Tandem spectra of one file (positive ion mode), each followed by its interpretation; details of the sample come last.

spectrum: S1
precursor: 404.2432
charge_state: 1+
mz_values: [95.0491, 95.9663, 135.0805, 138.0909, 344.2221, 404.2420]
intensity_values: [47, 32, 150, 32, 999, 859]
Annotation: Ion C23H34NO5+, likely [M+H]+ of C23H33NO5; structure open. Confidence 0.93. Elutes at 344 s.

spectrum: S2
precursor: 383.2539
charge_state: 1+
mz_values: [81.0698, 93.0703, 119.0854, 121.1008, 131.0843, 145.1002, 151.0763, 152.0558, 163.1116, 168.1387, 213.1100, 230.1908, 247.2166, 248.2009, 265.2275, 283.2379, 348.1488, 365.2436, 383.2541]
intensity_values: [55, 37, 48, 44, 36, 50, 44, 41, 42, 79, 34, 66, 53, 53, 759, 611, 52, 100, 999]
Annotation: Ion C20H35N2O5+, likely [M+H]+ of C20H34N2O5; structure open. Confidence 0.84. Elutes at 321 s.

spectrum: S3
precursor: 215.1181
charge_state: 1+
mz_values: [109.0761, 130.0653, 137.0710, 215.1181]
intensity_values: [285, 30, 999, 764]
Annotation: Main product ions: 137.0710 C7H9N2O+, 109.0761 C6H9N2+. Ion C13H15N2O+, likely [M+H]+ of C13H14N2O; structure open. Confidence 0.93. Elutes at 362 s.
Structure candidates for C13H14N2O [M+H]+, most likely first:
  Butrepyrazinone, Cc1nc(Cc2ccccc2)c(=O)[nH]c1C, p=36%
  6-benzyl-3,5-dimethyl-1H-pyrazin-2-one, Cc1nc(C)c(=O)[nH]c1Cc1ccccc1, p=4%
  other, p=60%

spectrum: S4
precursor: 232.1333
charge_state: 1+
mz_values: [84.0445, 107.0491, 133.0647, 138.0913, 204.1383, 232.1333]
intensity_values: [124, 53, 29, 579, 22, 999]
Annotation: Ion C14H18NO2+, likely [M+H]+ of C14H17NO2; structure open. Confidence 0.73. Elutes at 348 s.

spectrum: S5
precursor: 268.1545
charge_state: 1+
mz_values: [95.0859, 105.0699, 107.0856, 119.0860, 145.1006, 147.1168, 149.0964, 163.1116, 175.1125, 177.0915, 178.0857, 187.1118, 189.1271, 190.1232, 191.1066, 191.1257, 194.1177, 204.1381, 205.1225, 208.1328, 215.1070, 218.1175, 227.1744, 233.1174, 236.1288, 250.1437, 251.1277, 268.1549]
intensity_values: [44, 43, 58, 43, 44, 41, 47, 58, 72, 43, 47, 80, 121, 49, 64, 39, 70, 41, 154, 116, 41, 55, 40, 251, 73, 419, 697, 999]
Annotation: Assigned ions: 251.1277 C14H19O4+, 250.1437 C14H20NO3+, 233.1174 C14H17O3+. Composition C14H22NO4+; not identified further. Confidence 0.99. Elutes at 312 s.

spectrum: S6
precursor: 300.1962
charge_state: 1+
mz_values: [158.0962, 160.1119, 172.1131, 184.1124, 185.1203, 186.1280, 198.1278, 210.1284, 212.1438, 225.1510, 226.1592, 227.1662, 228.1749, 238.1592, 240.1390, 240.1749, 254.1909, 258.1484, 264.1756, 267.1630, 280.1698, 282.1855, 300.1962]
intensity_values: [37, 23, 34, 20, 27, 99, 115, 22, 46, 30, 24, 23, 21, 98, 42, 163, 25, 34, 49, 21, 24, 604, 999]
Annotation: Main product ions: 282.1855 C19H24NO+, 240.1749 C17H22N+, 198.1278 C14H16N+, 186.1280 C13H16N+. Ion C19H26NO2+, likely [M+H]+ of C19H25NO2; structure open. Confidence 0.95. Elutes at 386 s.

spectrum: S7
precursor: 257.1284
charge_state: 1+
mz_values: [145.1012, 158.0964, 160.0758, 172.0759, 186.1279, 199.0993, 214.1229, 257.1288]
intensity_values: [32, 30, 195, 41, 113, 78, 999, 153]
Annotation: Composition C15H17N2O2+; not identified further. Confidence 1.00. Elutes at 310 s.

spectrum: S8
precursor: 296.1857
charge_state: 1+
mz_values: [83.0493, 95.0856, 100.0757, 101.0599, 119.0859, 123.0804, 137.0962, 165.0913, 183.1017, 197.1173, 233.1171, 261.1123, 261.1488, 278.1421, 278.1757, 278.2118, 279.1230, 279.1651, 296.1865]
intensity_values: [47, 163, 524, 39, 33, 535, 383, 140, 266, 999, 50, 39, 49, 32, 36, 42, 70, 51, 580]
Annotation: Composition C16H26NO4+; not identified further. Confidence 0.98. Elutes at 321 s.

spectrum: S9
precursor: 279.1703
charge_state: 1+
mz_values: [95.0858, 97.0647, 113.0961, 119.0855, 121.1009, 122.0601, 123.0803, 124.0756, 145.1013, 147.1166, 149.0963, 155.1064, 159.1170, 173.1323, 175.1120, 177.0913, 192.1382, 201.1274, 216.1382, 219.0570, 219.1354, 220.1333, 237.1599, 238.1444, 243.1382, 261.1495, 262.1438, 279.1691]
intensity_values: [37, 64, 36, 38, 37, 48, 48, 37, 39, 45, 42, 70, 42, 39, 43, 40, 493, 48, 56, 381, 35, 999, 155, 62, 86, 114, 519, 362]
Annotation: Main product ions: 262.1438 C15H20NO3+, 237.1599 C13H21N2O2+, 220.1333 C13H18NO2+, 192.1382 C12H18NO+. Composition C15H23N2O3+; not identified further. Confidence 0.98. Elutes at 306 s.

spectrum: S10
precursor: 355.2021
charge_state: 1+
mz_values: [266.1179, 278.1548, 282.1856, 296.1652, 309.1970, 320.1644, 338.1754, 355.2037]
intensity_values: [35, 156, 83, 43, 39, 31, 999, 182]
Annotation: Composition C21H27N2O3+; not identified further. Confidence 1.00. Elutes at 367 s.

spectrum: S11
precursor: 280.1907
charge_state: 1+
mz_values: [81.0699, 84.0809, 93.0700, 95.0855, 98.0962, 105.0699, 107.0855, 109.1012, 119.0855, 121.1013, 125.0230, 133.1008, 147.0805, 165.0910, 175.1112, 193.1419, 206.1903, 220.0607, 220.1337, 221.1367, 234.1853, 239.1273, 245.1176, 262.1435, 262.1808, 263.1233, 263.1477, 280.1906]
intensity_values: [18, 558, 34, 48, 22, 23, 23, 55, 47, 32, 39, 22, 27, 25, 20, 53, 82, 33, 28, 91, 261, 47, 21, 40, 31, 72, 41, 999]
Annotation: Composition C16H26NO3+; not identified further. Confidence 0.99. Elutes at 305 s.

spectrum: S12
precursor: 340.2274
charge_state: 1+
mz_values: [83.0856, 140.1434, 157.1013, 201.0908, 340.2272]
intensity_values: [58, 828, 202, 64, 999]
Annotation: Ion C22H30NO2+, likely [M+H]+ of C22H29NO2; structure open. Confidence 0.79. Elutes at 360 s.

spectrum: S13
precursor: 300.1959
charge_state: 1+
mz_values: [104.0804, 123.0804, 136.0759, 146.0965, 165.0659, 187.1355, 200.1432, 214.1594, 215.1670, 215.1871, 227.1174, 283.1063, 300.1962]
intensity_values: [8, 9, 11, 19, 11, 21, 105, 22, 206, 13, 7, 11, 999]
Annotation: Ion C19H26NO2+, likely [M+H]+ of C19H25NO2; structure open. Confidence 0.72. Elutes at 358 s.

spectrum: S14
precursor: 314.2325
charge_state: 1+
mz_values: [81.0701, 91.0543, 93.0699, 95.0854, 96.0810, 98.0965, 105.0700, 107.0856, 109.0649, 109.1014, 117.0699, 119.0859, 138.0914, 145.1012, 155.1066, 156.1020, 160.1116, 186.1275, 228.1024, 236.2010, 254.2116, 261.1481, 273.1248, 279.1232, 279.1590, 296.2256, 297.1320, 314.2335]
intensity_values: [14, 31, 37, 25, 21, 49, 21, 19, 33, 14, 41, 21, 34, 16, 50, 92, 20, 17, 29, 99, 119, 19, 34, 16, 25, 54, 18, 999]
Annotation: Peaks explained: 254.2116 C15H28NO2+, 236.2010 C15H26NO+, 156.1020 C8H14NO2+. Composition C17H32NO4+; not identified further. Confidence 0.93. Elutes at 305 s.

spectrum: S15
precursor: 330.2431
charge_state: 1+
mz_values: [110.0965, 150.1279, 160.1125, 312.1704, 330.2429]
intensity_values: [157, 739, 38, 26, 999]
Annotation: Composition C21H32NO2+; not identified further. Confidence 0.99. Elutes at 366 s.

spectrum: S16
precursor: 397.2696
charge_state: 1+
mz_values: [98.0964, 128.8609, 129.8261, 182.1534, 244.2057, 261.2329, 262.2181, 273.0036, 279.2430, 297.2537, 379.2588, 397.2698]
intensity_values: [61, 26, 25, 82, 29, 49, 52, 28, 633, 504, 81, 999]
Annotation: Tentative composition C21H37N2O5+. Confidence 0.57. Elutes at 350 s.

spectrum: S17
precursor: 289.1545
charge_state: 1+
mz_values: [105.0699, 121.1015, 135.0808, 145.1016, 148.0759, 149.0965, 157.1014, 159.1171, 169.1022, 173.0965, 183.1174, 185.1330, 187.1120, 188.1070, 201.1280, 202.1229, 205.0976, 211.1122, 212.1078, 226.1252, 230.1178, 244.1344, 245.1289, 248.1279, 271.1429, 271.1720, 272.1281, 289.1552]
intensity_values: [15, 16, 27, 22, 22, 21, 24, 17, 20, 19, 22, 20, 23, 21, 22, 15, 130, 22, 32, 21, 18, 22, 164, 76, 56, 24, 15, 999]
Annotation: Composition C16H21N2O3+; not identified further. Confidence 0.99. Elutes at 314 s.

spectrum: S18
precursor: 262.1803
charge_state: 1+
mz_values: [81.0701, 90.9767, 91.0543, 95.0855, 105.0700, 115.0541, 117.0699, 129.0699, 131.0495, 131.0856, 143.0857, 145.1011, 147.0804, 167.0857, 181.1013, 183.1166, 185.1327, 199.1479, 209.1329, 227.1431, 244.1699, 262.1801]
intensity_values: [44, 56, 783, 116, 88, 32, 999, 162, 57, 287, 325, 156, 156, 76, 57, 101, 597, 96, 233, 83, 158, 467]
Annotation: Assigned ions: 185.1327 C14H17+, 143.0857 C11H11+, 117.0699 C9H9+, 91.0543 C7H7+. Composition C16H24NO2+; not identified further. Confidence 1.00. Elutes at 355 s.

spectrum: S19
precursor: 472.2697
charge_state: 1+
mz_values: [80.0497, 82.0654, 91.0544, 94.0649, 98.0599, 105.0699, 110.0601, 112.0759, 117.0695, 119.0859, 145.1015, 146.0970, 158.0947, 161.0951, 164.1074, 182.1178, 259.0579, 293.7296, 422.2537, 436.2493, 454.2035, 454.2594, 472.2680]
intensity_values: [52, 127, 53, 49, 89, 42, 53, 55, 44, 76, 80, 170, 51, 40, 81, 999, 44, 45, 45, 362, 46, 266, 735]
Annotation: Main product ions: 454.2594 C27H36NO5+, 436.2493 C27H34NO4+, 182.1178 C10H16NO2+. Composition C27H38NO6+; not identified further. Confidence 0.99. Elutes at 361 s.

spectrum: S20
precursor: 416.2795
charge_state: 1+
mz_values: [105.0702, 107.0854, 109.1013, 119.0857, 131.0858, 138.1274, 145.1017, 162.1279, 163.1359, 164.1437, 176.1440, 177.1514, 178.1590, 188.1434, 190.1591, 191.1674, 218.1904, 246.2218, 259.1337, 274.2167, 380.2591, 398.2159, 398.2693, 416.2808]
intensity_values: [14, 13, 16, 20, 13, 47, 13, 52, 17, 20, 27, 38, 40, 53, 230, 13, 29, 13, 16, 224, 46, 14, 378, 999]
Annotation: Ion C25H38NO4+, likely [M+H]+ of C25H37NO4; structure open. Confidence 0.79. Elutes at 328 s.
Structure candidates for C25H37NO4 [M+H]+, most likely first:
  Phomacin C, CC1=CC2C=C(C)C(C)C3C(CC(C)C)NC(=O)C23C(=O)C=CC(O)CC(CO)C1, p=9%
  Cytochrysin B, CC1=CC2C=C(C)C(C)C3C(CC(C)C)NC(=O)C23OC(=O)C=CC(O)CC(C)C1, p=4%
  other, p=87%

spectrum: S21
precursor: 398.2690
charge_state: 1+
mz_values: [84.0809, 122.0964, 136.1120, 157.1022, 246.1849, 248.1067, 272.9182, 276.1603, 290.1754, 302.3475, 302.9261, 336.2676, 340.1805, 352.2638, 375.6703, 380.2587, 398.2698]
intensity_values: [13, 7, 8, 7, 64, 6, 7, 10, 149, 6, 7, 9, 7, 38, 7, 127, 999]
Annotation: Composition C25H36NO3+; not identified further. Confidence 1.00. Elutes at 338 s.

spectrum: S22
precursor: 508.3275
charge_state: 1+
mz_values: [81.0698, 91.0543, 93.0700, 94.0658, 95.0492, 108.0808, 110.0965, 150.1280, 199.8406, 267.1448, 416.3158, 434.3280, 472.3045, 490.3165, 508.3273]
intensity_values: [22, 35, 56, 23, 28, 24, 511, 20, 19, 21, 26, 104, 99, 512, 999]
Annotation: Main product ions: 490.3165 C28H44NO6+, 472.3045 C28H42NO5+, 434.3280 C26H44NO4+, 110.0965 C7H12N+, 93.0700 C7H9+, 91.0543 C7H7+. Composition C28H46NO7+; not identified further. Confidence 1.00. Elutes at 379 s.

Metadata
Source given for the study: environmental samples
Acquired on: Q Exactive
Preparation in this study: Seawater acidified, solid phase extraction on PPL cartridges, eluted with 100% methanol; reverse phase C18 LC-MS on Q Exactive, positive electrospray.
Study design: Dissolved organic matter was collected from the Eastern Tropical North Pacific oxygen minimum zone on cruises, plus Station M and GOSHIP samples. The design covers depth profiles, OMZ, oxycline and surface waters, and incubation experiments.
This injection: material: dissolved organic matter from seawater (PPL extract); method: C18 reverse phase, Q Exactive, positive ESI; setting: oxycline; extract: solid phase extraction (PPL), methanol
Study: Lab ETNP 2017 and 2018
Tags: DOM, marine metabolomes
Repository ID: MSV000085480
